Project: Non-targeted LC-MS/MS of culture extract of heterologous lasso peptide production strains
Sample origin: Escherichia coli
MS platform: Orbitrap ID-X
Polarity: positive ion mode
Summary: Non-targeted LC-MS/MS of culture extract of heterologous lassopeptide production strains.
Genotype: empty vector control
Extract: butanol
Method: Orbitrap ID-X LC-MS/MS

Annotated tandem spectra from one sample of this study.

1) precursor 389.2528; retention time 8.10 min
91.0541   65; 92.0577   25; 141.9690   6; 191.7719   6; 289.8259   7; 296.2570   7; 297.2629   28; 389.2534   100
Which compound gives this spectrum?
Unassigned.

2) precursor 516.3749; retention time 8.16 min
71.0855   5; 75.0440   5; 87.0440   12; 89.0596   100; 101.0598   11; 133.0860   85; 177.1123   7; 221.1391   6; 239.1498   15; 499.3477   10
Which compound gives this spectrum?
Ion C24H54NO10+, likely [M+NH4]+ of C24H50O10; structure open. Likely class: Organooxygen compounds. (p = 0.94).
Structure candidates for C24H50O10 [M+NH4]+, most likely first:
- 0.08 CCCCCCC(O)COCCOCCOCCOCCOCCOCCOCCOCCO
- 0.04 OCCCCCCCCOCCOCCOCCOCCOCCOCCOCCOCCO (in silico)
- 0.88 none of these
Peaks:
- 71.0855: C5H11+
- 75.0440: C3H7O2+
- 87.0440: C4H7O2+
- 89.0596: C4H9O2+
- 101.0598: C5H9O2+
- 133.0860: C6H13O3+
- 177.1123: C8H17O4+
- 221.1391: C10H21O5+
- 239.1498: C10H23O6+
- 499.3477: C24H51O10+ (loss of NH3)

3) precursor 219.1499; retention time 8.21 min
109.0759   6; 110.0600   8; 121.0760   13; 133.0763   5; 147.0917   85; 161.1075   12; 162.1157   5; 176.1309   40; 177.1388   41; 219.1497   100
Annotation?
Ion C13H19N2O+, likely [M+H]+ of C13H18N2O; structure open. (p = 0.75).
Peaks:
- 109.0759: C6H9N2+
- 110.0600: C6H8NO+
- 121.0760: C7H9N2+ (loss of C6H10O)
- 133.0763: C8H9N2+ (loss of C5H10O)
- 147.0917: C9H11N2+ (loss of C4H8O)
- 161.1075: C10H13N2+ (loss of C3H6O)
- 176.1309: C11H16N2+•
- 177.1388: C11H17N2+ (loss of C2H2O)
- 219.1497: C13H19N2O+ (precursor)

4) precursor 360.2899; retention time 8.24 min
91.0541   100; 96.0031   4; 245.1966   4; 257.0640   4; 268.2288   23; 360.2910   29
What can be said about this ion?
The ion is C23H38NO2+. (p = 0.97).
Peaks:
- 91.0541: C7H7+
- 360.2910: C23H38NO2+ (precursor)

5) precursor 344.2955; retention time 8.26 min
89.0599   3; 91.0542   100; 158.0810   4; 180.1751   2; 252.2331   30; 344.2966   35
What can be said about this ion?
The ion is C23H38NO+. (p = 1.00).
Peaks:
- 91.0542: C7H7+
- 252.2331: C16H30NO+ (loss of C7H8)
- 344.2966: C23H38NO+ (precursor)

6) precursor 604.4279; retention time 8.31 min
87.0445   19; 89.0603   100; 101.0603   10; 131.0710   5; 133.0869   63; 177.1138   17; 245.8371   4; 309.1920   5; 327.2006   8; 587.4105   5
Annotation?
Ion C28H62NO12+, likely [M+NH4]+ of C28H58O12; structure open. Likely class: Organooxygen compounds. (p = 0.91).
Structure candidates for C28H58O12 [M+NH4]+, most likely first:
- 0.09 CC(CO)OCC(C)OCC(C)OCC(C)OCC(C)OCC(C)OCCOCCOCCOCCOCCO (in silico)
- 0.04 CC(O)COC(C)COC(C)COC(C)COC(C)COC(C)COCCOCCOCCOCCOCCO (in silico)
- 0.87 none of these
Peaks:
- 87.0445: C4H7O2+
- 89.0603: C4H9O2+
- 101.0603: C5H9O2+
- 131.0710: C6H11O3+
- 177.1138: C11H15NO+•
- 327.2006: C14H31O8+

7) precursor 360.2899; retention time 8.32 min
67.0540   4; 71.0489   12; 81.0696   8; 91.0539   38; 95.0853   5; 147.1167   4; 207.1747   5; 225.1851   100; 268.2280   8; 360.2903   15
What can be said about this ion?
The ion is C23H38NO2+. Likely class: Benzene and substituted derivatives. (p = 0.95).
Peaks:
- 71.0489: C4H7O+
- 81.0696: C6H9+
- 91.0539: C7H7+
- 95.0853: C7H11+
- 147.1167: C11H15+
- 207.1747: C14H23O+
- 225.1851: C14H25O2+
- 268.2280: C16H30NO2+ (loss of C7H8)
- 360.2903: C23H38NO2+ (precursor)

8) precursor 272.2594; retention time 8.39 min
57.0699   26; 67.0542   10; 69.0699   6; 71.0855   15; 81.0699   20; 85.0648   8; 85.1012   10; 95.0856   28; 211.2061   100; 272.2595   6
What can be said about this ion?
The ion is C16H34NO2+. (p = 1.00).
Peaks:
- 57.0699: C4H9+
- 67.0542: C5H7+
- 69.0699: C5H9+
- 71.0855: C5H11+
- 81.0699: C6H9+
- 85.0648: C5H9O+
- 85.1012: C6H13+
- 95.0856: C7H11+
- 211.2061: C14H27O+ (loss of C2H7NO)
- 272.2595: C16H34NO2+ (precursor)
